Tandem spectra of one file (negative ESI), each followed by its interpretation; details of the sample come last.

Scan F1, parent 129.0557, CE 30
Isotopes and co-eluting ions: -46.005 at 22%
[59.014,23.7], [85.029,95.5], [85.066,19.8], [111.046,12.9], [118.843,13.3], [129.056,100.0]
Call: Assigned ions: 111.046 C6H7O2-, 85.066 C5H9O-, 85.029 C4H5O2-, 59.014 C2H3O2-. The ion is C6H9O3-. Estimated probability 1.00. Retention 1.7 min.

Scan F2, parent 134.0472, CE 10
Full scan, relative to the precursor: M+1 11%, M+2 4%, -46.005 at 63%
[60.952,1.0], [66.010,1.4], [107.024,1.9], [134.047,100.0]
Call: The ion is C5H4N5-. Estimated probability 1.00. Retention 1.8 min.

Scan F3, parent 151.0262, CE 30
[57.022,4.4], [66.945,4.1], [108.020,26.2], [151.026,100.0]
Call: Likely formula C5H4N4O2 ([M-H]-, ion C5H3N4O2-). Estimated probability 0.99. Retention 1.8 min.
Ranked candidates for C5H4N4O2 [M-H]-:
Oxypurinol, O=c1nc2[nH][nH]cc-2c(=O)[nH]1: 48%
something else: 52%

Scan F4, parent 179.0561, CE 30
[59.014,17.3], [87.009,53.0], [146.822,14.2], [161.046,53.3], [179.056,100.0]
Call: Assigned ions: 161.046 C6H9O5-, 87.009 C3H3O3-, 59.014 C2H3O2-. The ion is C6H11O6-. Estimated probability 1.00. Retention 1.8 min.

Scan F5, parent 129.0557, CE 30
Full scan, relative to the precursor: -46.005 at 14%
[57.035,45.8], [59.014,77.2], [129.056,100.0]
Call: Assigned ions: 59.014 C2H3O2-, 57.035 C3H5O-. The ion is C6H9O3-. Estimated probability 0.98. Retention 1.9 min.

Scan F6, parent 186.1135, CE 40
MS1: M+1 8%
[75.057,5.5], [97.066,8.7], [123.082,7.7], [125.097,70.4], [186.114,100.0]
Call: Fragment formulas: 125.097 C8H13O-, 97.066 C6H9O-. Likely formula C9H17NO3 ([M-H]-, ion C9H16NO3-). Estimated probability 0.91. Retention 2.0 min.

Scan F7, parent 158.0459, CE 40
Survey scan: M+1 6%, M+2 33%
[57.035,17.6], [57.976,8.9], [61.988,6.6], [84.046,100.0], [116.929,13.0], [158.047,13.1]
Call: Fragments: 84.046 C4H6NO-, 57.035 C3H5O-. Likely formula C6H9NO4 ([M-H]-, ion C6H8NO4-). Estimated probability 0.97. Retention 2.1 min.
Ranked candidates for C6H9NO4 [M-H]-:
3-acetyl-1,3-oxazolidine-4-carboxylic acid, CC(=O)N1COCC1C(=O)O: 13%
2-acetyl-1,2-oxazolidine-3-carboxylic acid, CC(=O)N1OCCC1C(=O)O: 6%
O=C(O)C12COCN1COC2 (in silico): 3%
something else: 78%

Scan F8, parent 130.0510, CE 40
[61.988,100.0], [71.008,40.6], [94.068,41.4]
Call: The ion is C5H8NO3-. Estimated probability 0.97. Retention 2.1 min.

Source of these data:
Mass spectrometer: Thermo Orbitrap Exploris 120
Run type: pooled QC
Run details: material: Tumor cells; chromatography: HILIC; Atlantis Premier BEH Z-HILIC Column (2.1 × 100 mm, 1.7 μm)
Data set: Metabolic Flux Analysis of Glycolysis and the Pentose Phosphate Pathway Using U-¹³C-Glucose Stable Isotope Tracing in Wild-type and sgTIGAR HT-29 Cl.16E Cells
